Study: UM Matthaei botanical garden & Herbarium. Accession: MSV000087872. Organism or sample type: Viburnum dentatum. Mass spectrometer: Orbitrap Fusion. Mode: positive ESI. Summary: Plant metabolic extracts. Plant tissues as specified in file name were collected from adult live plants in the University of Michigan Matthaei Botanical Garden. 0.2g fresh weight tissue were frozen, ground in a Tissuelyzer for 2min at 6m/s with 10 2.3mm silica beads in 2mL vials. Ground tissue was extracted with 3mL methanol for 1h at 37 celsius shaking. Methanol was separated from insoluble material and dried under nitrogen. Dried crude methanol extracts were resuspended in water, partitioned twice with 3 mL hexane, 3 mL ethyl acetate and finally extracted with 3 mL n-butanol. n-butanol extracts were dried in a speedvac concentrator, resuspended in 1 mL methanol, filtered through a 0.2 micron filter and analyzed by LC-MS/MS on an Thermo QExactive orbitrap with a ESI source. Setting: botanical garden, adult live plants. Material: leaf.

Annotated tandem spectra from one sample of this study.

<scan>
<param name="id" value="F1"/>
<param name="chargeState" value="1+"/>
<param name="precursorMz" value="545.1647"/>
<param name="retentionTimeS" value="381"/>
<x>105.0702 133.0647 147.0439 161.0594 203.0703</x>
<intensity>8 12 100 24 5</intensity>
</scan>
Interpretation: The ion is C27H29O12+.

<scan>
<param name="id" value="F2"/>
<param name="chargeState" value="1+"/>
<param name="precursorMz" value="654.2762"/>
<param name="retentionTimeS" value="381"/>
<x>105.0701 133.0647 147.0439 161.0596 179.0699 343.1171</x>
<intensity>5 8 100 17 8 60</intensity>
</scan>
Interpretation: The ion is C31H44NO14+.

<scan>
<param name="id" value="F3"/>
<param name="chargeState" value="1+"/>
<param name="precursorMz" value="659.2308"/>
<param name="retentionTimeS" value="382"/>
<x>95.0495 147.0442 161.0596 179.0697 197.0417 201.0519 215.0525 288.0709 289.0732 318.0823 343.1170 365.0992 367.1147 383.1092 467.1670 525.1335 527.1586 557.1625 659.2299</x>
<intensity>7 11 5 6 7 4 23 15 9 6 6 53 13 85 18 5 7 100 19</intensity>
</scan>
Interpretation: Likely formula C31H40O14 ([M+Na]+, ion C31H40NaO14+).

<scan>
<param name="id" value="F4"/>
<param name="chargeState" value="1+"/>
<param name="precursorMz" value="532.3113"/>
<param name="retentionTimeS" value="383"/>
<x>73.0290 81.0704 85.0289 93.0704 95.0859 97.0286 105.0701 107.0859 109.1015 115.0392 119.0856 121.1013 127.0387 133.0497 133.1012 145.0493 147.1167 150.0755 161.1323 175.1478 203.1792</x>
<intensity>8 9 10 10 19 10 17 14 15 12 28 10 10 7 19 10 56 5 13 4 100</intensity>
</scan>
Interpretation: Likely formula C26H42O10 ([M+NH4]+, ion C26H46NO10+).

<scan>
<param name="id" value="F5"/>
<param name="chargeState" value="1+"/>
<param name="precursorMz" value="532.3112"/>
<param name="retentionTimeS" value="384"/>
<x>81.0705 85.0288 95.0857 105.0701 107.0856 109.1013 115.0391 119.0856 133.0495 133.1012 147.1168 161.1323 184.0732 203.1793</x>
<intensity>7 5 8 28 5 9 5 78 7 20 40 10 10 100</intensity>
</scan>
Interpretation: Likely formula C26H42O10 ([M+NH4]+, ion C26H46NO10+). Class: Prenol lipids.

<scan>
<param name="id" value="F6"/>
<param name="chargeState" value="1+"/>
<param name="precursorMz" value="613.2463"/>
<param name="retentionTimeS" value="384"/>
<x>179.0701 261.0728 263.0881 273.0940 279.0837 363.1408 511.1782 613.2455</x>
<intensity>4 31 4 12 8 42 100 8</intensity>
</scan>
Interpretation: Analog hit: a known compound | CC(=O)OCC1(O)C(O)CC2C(COC3OC(CO)C(O)C(O)C3O)=COC(OC(=O)CC(C)C)C21 | [M+Na]+ | delta +70.0419 | +C4H6O. Likely C27H42O14, observed as [M+Na]+. Treat the relationship as a lead only.

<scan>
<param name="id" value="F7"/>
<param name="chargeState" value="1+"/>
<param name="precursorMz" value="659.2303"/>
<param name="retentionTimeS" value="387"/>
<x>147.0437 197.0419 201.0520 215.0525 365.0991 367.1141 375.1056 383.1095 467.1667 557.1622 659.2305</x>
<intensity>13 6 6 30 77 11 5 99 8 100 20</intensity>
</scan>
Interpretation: Likely formula C31H40O14 ([M+Na]+, ion C31H40NaO14+).

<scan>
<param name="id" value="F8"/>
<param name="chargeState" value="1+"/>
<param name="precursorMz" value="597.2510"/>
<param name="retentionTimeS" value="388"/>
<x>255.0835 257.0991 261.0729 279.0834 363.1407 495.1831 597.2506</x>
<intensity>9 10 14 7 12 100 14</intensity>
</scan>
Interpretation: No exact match. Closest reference: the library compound, CC(=O)OCC1(O)C(O)CC2C(COC3OC(CO)C(O)C(O)C3O)=COC(OC(=O)CC(C)C)C21 ([M+Na]+ 543.2048), shifted by +54.0470 (+C4H6). So [M+Na]+ of C27H42O13. Treat the relationship as a lead only.

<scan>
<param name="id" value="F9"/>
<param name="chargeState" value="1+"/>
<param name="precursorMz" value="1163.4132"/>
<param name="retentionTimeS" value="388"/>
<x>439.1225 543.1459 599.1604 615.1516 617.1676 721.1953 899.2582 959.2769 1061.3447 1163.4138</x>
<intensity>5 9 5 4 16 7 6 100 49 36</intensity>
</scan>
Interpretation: Unassigned.

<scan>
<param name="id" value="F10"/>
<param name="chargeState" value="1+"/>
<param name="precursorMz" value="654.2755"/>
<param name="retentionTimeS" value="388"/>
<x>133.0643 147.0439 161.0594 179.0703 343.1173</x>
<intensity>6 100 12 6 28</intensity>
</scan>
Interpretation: The ion is C31H44NO14+.

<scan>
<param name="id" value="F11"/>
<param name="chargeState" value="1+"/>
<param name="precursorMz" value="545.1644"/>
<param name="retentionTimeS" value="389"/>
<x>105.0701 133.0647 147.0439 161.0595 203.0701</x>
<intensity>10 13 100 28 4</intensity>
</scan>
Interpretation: The ion is C27H29O12+.

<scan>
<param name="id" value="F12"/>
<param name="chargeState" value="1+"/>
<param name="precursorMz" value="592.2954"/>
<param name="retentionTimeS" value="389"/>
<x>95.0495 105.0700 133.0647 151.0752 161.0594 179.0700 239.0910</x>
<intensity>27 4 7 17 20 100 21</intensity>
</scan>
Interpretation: The ion is C27H46NO13+.

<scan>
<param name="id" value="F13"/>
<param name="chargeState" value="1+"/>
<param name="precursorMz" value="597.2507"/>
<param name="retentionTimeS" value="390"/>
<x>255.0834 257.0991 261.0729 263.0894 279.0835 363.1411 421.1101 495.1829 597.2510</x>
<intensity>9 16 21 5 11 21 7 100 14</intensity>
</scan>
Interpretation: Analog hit: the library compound | CC(=O)OCC1(O)C(O)CC2C(COC3OC(CO)C(O)C(O)C3O)=COC(OC(=O)CC(C)C)C21 | [M+Na]+ | delta +54.0470 | +C4H6. Ion C27H42NaO13+, neutral C27H42O13. The link is tentative.

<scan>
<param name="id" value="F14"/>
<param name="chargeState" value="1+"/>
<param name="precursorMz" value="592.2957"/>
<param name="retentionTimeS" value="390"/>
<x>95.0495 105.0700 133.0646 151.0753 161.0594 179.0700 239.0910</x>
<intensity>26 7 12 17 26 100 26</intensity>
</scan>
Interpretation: The ion is C27H46NO13+.

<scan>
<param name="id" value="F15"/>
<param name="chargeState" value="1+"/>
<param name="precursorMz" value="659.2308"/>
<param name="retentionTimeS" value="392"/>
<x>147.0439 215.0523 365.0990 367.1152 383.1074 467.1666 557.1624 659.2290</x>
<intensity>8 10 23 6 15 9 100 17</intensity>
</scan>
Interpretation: Likely formula C31H40O14 ([M+Na]+, ion C31H40NaO14+).

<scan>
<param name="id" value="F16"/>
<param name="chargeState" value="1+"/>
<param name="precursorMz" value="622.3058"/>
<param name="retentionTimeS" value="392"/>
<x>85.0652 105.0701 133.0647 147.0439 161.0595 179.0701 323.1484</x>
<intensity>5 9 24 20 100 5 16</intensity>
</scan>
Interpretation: Likely formula C28H44O14 ([M+NH4]+, ion C28H48NO14+).

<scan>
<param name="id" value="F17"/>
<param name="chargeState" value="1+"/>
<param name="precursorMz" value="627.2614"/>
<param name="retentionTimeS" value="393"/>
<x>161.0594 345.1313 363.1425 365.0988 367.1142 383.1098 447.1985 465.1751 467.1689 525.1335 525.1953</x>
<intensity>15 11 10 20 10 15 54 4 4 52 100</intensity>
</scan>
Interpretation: Likely formula C28H44O14 ([M+Na]+, ion C28H44NaO14+).

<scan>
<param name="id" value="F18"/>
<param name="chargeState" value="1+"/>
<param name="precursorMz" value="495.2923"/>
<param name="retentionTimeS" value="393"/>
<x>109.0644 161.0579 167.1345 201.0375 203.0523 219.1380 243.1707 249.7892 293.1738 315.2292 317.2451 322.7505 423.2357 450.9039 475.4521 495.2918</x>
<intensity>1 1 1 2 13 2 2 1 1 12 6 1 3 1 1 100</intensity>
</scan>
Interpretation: Likely formula C25H44O8 ([M+Na]+, ion C25H44NaO8+).

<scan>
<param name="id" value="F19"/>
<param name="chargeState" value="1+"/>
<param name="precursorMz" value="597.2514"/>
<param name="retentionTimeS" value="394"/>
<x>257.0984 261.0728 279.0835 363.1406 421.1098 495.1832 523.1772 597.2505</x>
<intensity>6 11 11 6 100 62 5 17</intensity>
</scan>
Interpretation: Likely formula C27H42O13 ([M+Na]+, ion C27H42NaO13+). Class: Prenol lipids.

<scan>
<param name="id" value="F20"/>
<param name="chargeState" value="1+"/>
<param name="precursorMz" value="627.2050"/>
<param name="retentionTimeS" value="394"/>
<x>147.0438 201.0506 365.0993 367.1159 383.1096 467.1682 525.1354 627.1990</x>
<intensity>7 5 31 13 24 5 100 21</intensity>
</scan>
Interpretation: Likely formula C30H36O13 ([M+Na]+, ion C30H36NaO13+).

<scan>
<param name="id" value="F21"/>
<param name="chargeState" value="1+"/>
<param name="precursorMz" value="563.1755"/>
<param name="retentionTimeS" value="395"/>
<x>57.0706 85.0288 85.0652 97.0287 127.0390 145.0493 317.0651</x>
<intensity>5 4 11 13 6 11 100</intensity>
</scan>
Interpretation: Likely formula C27H30O13 ([M+H]+, ion C27H31O13+).

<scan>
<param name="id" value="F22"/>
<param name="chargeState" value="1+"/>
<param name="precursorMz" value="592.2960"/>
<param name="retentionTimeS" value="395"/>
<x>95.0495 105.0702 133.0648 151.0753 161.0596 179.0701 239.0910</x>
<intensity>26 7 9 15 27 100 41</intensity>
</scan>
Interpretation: The ion is C27H46NO13+.
